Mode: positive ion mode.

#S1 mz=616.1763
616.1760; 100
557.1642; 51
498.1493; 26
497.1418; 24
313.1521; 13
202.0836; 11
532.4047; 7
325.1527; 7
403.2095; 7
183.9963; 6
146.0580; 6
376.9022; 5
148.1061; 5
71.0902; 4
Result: No confident match or formula. It comes off at 6.1 min.

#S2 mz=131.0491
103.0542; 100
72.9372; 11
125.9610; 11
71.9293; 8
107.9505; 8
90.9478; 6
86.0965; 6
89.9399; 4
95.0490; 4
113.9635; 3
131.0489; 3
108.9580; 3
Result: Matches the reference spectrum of Cinnamic acid. Formula C9H8O2, ion [M+H-H2O]+, structure O=C(O)C=Cc1ccccc1. Stereochemistry is not determined. Class: Phenylpropanoids and polyketides / Cinnamic acids and derivatives. It comes off at 1.5 min.
Assigned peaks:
  131.0489: C9H7O+ (precursor)
  103.0542: C8H7+ loss of CO

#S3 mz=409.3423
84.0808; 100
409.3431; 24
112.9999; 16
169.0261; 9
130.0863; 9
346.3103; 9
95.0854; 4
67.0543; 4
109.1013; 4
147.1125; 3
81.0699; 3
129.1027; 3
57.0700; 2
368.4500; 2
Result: Likely formula C24H44N2O3 ([M+H]+, ion C24H45N2O3+). Likely class: Carboxylic acids and derivatives. Estimated probability 0.96. It comes off at 6.9 min.
Assigned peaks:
  409.3431: C24H45N2O3+ (precursor)
  346.3103: C23H40NO+ loss of CH5NO2
  130.0863: C6H12NO2+
  95.0854: C7H11+
  84.0808: C5H10N+
  67.0543: C5H7+

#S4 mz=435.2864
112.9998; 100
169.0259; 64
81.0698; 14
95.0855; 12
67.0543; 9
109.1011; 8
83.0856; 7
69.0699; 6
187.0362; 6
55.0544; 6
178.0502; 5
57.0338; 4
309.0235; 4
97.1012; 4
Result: Likely formula C22H43O6P ([M+H]+, ion C22H44O6P+). Estimated probability 0.98. It comes off at 8.6 min.
Assigned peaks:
  187.0362: C4H12O6P+
  169.0259: C4H10O5P+
  112.9998: CH6O4P+
  109.1011: C8H13+
  95.0855: C7H11+
  83.0856: C6H11+
  81.0698: C6H9+
  69.0699: C5H9+
  67.0543: C5H7+
  57.0338: C3H5O+
  55.0544: C4H7+
Structure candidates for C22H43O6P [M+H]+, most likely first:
  CCCCCCCCC=CCCCCCCC=COCC(O)COP(=O)(O)OC (in silico) (15%)
  none of these (85%)

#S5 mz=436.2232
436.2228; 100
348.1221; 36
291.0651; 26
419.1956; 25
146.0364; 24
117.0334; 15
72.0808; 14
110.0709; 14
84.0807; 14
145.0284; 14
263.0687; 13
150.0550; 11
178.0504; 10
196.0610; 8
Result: Likely formula C25H29N3O4 ([M+H]+, ion C25H30N3O4+). Estimated probability 0.96. It comes off at 4.1 min.
Assigned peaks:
  436.2228: C25H30N3O4+ (precursor)
  419.1956: C25H27N2O4+ loss of NH3
  348.1221: C21H18NO4+ loss of C4H12N2
  291.0651: C18H11O4+
  263.0687: C15H9N3O2+•
  196.0610: C9H10NO4+
  178.0504: C9H8NO3+
  150.0550: C8H8NO2+
  146.0364: C9H6O2+•
  145.0284: C9H5O2+
  117.0334: C8H5O+
  110.0709: C5H8N3+
  84.0807: C5H10N+
  72.0808: C4H10N+
Structure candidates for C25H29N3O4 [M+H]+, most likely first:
  Cadabicine, O=C1C=Cc2ccc(O)c(c2)Oc2ccc(cc2)C=CC(=O)NCCCNCCCCN1 (28%)
  O=C1C=Cc2ccc(cc2)Oc2cc(ccc2O)C=CC(=O)NCCCNCCCCN1 (in silico) (9%)
  none of these (63%)

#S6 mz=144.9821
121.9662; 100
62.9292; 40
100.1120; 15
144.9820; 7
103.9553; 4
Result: Not annotated. It comes off at 8.2 min.

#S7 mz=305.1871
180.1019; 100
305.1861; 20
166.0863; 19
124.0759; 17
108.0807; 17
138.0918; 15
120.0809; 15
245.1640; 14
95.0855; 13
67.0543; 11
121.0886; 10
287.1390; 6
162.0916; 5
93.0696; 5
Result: Ion formula C17H25N2O3+; adduct and structure open. Estimated probability 0.98. It comes off at 4.6 min.
Assigned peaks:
  305.1861: C17H25N2O3+ (precursor)
  245.1640: C15H21N2O+ loss of C2H4O2
  180.1019: C10H14NO2+
  166.0863: C9H12NO2+
  162.0916: C10H12NO+
  138.0918: C8H12NO+
  124.0759: C7H10NO+
  121.0886: C8H11N+•
  120.0809: C8H10N+
  108.0807: C7H10N+
  95.0855: C7H11+
  93.0696: C7H9+
  67.0543: C5H7+

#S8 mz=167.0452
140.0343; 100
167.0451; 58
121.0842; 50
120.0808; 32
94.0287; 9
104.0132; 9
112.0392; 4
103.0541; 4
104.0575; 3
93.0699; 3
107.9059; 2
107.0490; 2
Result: Likely formula C7H6N2O3 ([M+H]+, ion C7H7N2O3+). Likely class: Pyridines and derivatives. Estimated probability 0.99. It comes off at 2.1 min.
Assigned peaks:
  167.0451: C7H7N2O3+ (precursor)
  140.0343: C6H6NO3+ loss of HCN
  112.0392: C5H6NO2+ loss of C2HNO
  94.0287: C5H4NO+ loss of C2H3NO2
Structure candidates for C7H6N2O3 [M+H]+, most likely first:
  6-carbamoylpyridine-2-carboxylic acid, NC(=O)c1cccc(C(=O)O)n1 (14%)
  2-carbamoylpyridine-4-carboxylic acid, NC(=O)c1cc(C(=O)O)ccn1 (5%)
  none of these (81%)

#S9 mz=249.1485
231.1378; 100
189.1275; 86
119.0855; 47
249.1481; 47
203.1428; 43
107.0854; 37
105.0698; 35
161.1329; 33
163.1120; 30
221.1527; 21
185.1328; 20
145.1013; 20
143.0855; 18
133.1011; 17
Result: Ion formula C15H21O3+; adduct and structure open. Estimated probability 1.00. It comes off at 4.2 min.
Assigned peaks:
  249.1481: C15H21O3+ (precursor)
  231.1378: C15H19O2+ loss of H2O
  221.1527: C14H21O2+ loss of CO
  203.1428: C14H19O+ loss of CH2O2
  189.1275: C13H17O+ loss of C2H4O2
  185.1328: C14H17+ loss of CH2O2 + H2O
  163.1120: C11H15O+ loss of C4H6O2
  161.1329: C12H17+ loss of C3H4O3
  145.1013: C11H13+
  143.0855: C11H11+
  133.1011: C10H13+
  119.0855: C9H11+
  107.0854: C8H11+
  105.0698: C8H9+

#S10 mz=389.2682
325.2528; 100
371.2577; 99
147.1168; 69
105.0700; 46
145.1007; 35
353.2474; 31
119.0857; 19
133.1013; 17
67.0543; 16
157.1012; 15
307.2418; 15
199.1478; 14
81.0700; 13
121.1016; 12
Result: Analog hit: Gitoxigenin | CC12CCC(O)CC1CCC1C2CCC2(C)C(C3=CC(=O)OC3)C(O)CC12O | [M+H-H2O]+ | delta +16.0313 | +CH4. That gives C24H37O4+. The scaffold is a hypothesis. It comes off at 6.5 min.
Assigned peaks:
  371.2577: C24H35O3+ loss of H2O
  353.2474: C24H33O2+ loss of 2 H2O
  325.2528: C23H33O+ loss of CH2O2 + H2O
  307.2418: C23H31+ loss of CH6O4
  199.1478: C15H19+
  157.1012: C12H13+
  147.1168: C11H15+
  145.1007: C11H13+
  133.1013: C10H13+
  121.1016: C9H13+
  119.0857: C9H11+
  105.0700: C8H9+
  81.0700: C6H9+
  67.0543: C5H7+

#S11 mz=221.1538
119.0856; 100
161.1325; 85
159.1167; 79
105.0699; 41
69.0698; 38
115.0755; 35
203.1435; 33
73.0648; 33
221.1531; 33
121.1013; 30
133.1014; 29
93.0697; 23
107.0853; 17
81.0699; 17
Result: Ion formula C14H21O2+; adduct and structure open. Estimated probability 1.00. It comes off at 4.2 min.
Assigned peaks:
  221.1531: C14H21O2+ (precursor)
  203.1435: C14H19O+ loss of H2O
  161.1325: C12H17+ loss of C2H4O2
  159.1167: C12H15+ loss of C2H6O2
  133.1014: C10H13+ loss of C4H8O2
  121.1013: C9H13+
  119.0856: C9H11+
  115.0755: C6H11O2+
  107.0853: C8H11+
  105.0699: C8H9+
  93.0697: C7H9+
  81.0699: C6H9+
  73.0648: C4H9O+
  69.0698: C5H9+

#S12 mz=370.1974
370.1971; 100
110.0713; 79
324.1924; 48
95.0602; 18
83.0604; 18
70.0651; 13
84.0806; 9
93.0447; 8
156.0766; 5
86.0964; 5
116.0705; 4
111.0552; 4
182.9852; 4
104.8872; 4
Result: Likely formula C17H27N3O6 ([M+H]+, ion C17H28N3O6+). Likely class: Carboxylic acids and derivatives. Estimated probability 0.85. It comes off at 3.5 min.
Assigned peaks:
  370.1971: C17H28N3O6+ (precursor)
  324.1924: C16H26N3O4+ loss of CH2O2
  156.0766: C6H10N3O2+
  116.0705: C5H10NO2+
  111.0552: C5H7N2O+
  110.0713: C5H8N3+
  95.0602: C5H7N2+
  93.0447: C5H5N2+
  86.0964: C5H12N+
  84.0806: C5H10N+
  83.0604: C4H7N2+
  70.0651: C4H8N+
Structure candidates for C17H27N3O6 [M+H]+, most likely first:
  O=C(O)CCCCCCCCC(O)C(=O)NC(Cc1cnc[nH]1)C(=O)O (in silico) (9%)
  O=C(O)CCCCCCCC(O)CC(=O)NC(Cc1cnc[nH]1)C(=O)O (in silico) (5%)
  none of these (86%)

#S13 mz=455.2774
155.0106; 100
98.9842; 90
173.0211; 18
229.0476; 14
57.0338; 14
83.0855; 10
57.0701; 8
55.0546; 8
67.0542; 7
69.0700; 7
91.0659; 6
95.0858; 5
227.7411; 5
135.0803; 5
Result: Ion formula C21H44O8P+; adduct and structure open. Likely class: Glycerophospholipids. Estimated probability 0.98. It comes off at 6.3 min.
Assigned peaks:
  229.0476: C6H14O7P+
  173.0211: C3H10O6P+
  155.0106: C3H8O5P+
  135.0803: C9H11O+
  98.9842: H4O4P+
  95.0858: C7H11+
  83.0855: C6H11+
  69.0700: C5H9+
  67.0542: C5H7+
  57.0701: C4H9+
  57.0338: C3H5O+
  55.0546: C4H7+

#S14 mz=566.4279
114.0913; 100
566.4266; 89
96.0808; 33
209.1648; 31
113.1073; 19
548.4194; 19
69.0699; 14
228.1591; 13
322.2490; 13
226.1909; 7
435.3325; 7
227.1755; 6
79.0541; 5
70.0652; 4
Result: Best ion formula, uncertain: C30H56N5O5+. Likely class: Lactams. Estimated probability 0.59. It comes off at 4.3 min.
Assigned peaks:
  566.4266: C30H56N5O5+ (precursor)
  435.3325: C24H43N4O3+
  322.2490: C18H32N3O2+
  228.1591: C12H22NO3+
  227.1755: C12H23N2O2+
  226.1909: C12H24N3O+
  209.1648: C12H21N2O+
  114.0913: C6H12NO+
  113.1073: C6H13N2+
  96.0808: C6H10N+
  79.0541: C6H7+
  70.0652: C4H8N+
  69.0699: C5H9+
Structure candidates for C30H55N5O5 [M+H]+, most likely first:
  O=C1CCCCCNC(=O)CCCCCNC(=O)CCCCCNC(=O)CCCCCNC(=O)CCCCCN1 (48%)
  none of these (52%)

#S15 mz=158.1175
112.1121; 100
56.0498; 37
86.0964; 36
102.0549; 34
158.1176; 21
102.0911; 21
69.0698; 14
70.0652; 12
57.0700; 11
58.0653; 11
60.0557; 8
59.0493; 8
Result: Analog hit: 2-methyl-2-(piperidin-1-yl)propanoic acid | CC(C)(C(=O)O)N1CCCCC1 | [M+H]+ | delta -14.0157 | -CH2. So [M+H]+ of C8H15NO2. Probably one CH2 fewer (demethylated form or lower homolog); the site is not known. Treat the relationship as a lead only. It comes off at 9.1 min.
Assigned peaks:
  158.1176: C8H16NO2+ (precursor)
  112.1121: C7H14N+ loss of CH2O2
  86.0964: C5H12N+ loss of C3H4O2
  70.0652: C4H8N+ loss of C4H8O2
  69.0698: C5H9+ loss of C3H7NO2
  59.0493: C3H7O+ loss of C5H9NO
  58.0653: C3H8N+
  56.0498: C3H6N+

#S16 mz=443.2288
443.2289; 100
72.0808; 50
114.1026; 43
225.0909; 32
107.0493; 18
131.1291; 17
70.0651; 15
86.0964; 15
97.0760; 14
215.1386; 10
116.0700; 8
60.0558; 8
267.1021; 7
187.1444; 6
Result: Likely formula C23H30N4O5 ([M+H]+, ion C23H31N4O5+). Estimated probability 0.94. It comes off at 4.1 min.
Assigned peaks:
  443.2289: C23H31N4O5+ (precursor)
  267.1021: C17H15O3+
  225.0909: C15H13O2+
  215.1386: C10H19N2O3+
  187.1444: C9H19N2O2+
  131.1291: C5H15N4+
  116.0700: C5H10NO2+
  114.1026: C5H12N3+
  107.0493: C7H7O+
  97.0760: C5H9N2+
  86.0964: C5H12N+
  72.0808: C4H10N+
  70.0651: C4H8N+

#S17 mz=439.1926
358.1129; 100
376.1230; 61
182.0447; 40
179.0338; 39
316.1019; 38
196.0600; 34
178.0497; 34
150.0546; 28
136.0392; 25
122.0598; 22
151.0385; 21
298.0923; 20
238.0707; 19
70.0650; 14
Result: Likely formula C17H27NO11 ([M+NH4]+, ion C17H31N2O11+). Estimated probability 0.91. It comes off at 3.2 min.
Assigned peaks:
  376.1230: C15H22NO10+ loss of C2H9NO
  358.1129: C15H20NO9+ loss of C2H11NO2
  238.0707: C11H12NO5+
  196.0600: C9H10NO4+
  182.0447: C8H8NO4+
  179.0338: C9H7O4+
  178.0497: C9H8NO3+
  151.0385: C8H7O3+
  150.0546: C8H8NO2+
  136.0392: C7H6NO2+
  122.0598: C7H8NO+
  70.0650: C4H8N+

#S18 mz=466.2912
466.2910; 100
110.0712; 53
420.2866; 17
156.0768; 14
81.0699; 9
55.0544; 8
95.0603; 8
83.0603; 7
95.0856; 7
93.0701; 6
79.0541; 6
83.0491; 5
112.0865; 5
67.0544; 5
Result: Best ion formula, uncertain: C24H40N3O6+. Estimated probability 0.64. It comes off at 4.9 min.
Assigned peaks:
  466.2910: C24H40N3O6+ (precursor)
  420.2866: C23H38N3O4+ loss of CH2O2
  156.0768: C6H10N3O2+
  112.0865: C5H10N3+
  110.0712: C5H8N3+
  95.0856: C7H11+
  95.0603: C5H7N2+
  93.0701: C7H9+
  83.0603: C4H7N2+
  83.0491: C5H7O+
  81.0699: C6H9+
  79.0541: C6H7+
  67.0544: C5H7+
  55.0544: C4H7+

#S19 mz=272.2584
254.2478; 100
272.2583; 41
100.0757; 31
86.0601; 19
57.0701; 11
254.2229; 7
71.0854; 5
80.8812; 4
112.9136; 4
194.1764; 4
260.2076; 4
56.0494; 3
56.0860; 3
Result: Likely formula C16H33NO2 ([M+H]+, ion C16H34NO2+). Estimated probability 0.79. It comes off at 6.0 min.
Assigned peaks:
  272.2583: C16H34NO2+ (precursor)
  254.2478: C16H32NO+ loss of H2O
  100.0757: C5H10NO+
  86.0601: C4H8NO+
  71.0854: C5H11+
  57.0701: C4H9+
Structure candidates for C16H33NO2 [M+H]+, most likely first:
  CCCCCCCCCCCCN1CCOC(O)C1 (in silico) (11%)
  none of these (89%)

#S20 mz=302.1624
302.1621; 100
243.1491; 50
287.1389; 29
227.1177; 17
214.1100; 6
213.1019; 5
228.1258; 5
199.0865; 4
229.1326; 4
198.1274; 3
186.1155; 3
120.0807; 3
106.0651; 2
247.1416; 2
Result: Not annotated. It comes off at 5.7 min.

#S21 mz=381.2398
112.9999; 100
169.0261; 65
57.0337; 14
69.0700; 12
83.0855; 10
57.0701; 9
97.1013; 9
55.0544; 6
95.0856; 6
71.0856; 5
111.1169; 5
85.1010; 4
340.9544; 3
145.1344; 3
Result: Ion formula C23H34NaO3+; adduct and structure open. This ion alone may not settle the call. Estimated probability 0.91. It comes off at 6.2 min.
Assigned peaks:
  169.0261: C9H6NaO2+
  111.1169: C8H15+
  97.1013: C7H13+
  95.0856: C7H11+
  85.1010: C6H13+
  83.0855: C6H11+
  71.0856: C5H11+
  69.0700: C5H9+
  57.0701: C4H9+
  57.0337: C3H5O+
  55.0544: C4H7+

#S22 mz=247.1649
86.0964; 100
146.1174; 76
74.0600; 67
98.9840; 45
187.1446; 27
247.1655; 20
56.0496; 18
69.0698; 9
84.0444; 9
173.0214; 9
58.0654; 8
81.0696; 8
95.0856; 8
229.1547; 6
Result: Likely formula C11H22N2O4 ([M+H]+, ion C11H23N2O4+). Likely class: Carboxylic acids and derivatives. Estimated probability 0.97. It comes off at 3.8 min.
Assigned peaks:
  247.1655: C11H23N2O4+ (precursor)
  229.1547: C11H21N2O3+ loss of H2O
  187.1446: C9H19N2O2+ loss of C2H4O2
  146.1174: C7H16NO2+
  95.0856: C7H11+
  86.0964: C5H12N+
  84.0444: C4H6NO+
  81.0696: C6H9+
  74.0600: C3H8NO+
  69.0698: C5H9+
  58.0654: C3H8N+
  56.0496: C3H6N+
Structure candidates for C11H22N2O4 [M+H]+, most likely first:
  COC(=O)C(CC(C)C)NC(=O)C(N)C(C)O (in silico) (10%)
  CCC(C)C(NC(=O)C(N)C(C)O)C(=O)OC (in silico) (3%)
  none of these (87%)

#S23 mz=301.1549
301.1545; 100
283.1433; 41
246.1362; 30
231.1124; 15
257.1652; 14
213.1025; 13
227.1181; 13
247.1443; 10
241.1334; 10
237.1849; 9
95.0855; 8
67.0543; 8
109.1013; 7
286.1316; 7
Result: Likely formula C17H20N2O3 ([M+H]+, ion C17H21N2O3+). Estimated probability 0.74. It comes off at 5.6 min.
Assigned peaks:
  301.1545: C17H21N2O3+ (precursor)
  286.1316: C16H18N2O3+•
  283.1433: C17H19N2O2+ loss of H2O
  257.1652: C16H21N2O+ loss of CO2
  247.1443: C14H19N2O2+ loss of C3H2O
  246.1362: C14H18N2O2+•
  241.1334: C15H17N2O+ loss of C2H4O2
  231.1124: C13H15N2O2+ loss of C4H6O
  227.1181: C14H15N2O+ loss of C3H6O2
  213.1025: C13H13N2O+ loss of C4H8O2
  109.1013: C8H13+
  95.0855: C7H11+
  67.0543: C5H7+
Structure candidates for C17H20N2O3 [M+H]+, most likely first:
  C=CC1=C(C)C(=O)NC1=CC1=NC(C)C(CCC(=O)O)=C1C (17%)
  C=CC1=C(C)C(=Cc2[nH]c(C)c(CCC(=O)O)c2C)NC1=O (6%)
  none of these (77%)

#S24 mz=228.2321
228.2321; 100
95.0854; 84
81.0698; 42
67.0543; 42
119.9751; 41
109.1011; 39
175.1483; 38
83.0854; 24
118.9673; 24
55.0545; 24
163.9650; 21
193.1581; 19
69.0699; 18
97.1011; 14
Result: Ion formula C14H30NO+; adduct and structure open. Estimated probability 0.99. It comes off at 5.9 min.
Assigned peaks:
  228.2321: C14H30NO+ (precursor)
  109.1011: C8H13+
  97.1011: C7H13+
  95.0854: C7H11+
  83.0854: C6H11+
  81.0698: C6H9+
  69.0699: C5H9+
  67.0543: C5H7+
  55.0545: C4H7+

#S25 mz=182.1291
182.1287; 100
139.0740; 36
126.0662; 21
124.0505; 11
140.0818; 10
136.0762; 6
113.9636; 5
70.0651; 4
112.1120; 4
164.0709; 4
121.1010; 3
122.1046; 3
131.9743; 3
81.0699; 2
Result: Likely formula C9H15N3O ([M+H]+, ion C9H16N3O+). Estimated probability 0.90. It comes off at 4.0 min.
Assigned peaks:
  182.1287: C9H16N3O+ (precursor)
  140.0818: C6H10N3O+ loss of C3H6
  139.0740: C6H9N3O+•
  136.0762: C8H10NO+ loss of CH6N2
  126.0662: C5H8N3O+ loss of C4H8
  124.0505: C5H6N3O+ loss of C4H10
  112.1120: C7H14N+ loss of C2H2N2O
  81.0699: C6H9+
  70.0651: C4H8N+

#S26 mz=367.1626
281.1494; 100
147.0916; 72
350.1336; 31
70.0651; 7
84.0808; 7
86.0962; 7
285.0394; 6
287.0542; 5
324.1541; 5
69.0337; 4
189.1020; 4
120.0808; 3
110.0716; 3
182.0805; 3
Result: Ion formula C16H28KN2O5+; adduct and structure open. This ion alone may not settle the call. Estimated probability 0.90. It comes off at 3.5 min.
Assigned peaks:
  281.1494: C14H21N2O4+ loss of C2H7KO
  147.0916: C9H11N2+
  86.0962: C5H12N+
  84.0808: C5H10N+
  70.0651: C4H8N+
  69.0337: C4H5O+

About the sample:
Species: Mus musculus
Acquired on: Q Exactive
Run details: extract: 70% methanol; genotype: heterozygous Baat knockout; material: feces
Project: BAAT knockout mouse metabolome
